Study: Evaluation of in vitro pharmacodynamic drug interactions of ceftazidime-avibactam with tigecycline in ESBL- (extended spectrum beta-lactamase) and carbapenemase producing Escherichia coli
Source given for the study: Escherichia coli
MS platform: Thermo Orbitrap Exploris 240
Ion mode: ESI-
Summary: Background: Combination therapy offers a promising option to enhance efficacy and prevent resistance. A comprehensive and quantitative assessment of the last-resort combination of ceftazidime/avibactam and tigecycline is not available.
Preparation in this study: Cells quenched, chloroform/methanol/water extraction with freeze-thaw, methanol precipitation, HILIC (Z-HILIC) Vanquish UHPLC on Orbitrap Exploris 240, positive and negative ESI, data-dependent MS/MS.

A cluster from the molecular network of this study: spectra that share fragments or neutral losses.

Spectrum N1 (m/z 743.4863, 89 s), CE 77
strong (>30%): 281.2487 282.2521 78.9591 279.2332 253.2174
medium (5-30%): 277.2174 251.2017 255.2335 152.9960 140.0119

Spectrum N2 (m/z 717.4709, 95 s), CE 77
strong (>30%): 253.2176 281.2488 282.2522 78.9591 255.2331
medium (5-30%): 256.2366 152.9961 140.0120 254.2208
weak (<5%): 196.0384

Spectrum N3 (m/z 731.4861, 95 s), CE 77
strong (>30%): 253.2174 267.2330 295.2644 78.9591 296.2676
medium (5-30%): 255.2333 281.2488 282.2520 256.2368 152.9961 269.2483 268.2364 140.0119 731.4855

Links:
N1 - N2: 26.0154 (+C2H2)
N3 - N2: 14.0152 (+CH2)

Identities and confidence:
N2: phosphatidylglycerol (or its isomer BMP); PG 16:1_16:1; C38H71O10P; [M-H]-.
N1: phosphatidylglycerol (or its isomer BMP); PG 34:3; C40H73O10P; [M-H]-.
N3: Lipid: PG 16:1_17:1 (C39H73O10P, [M-H]-).
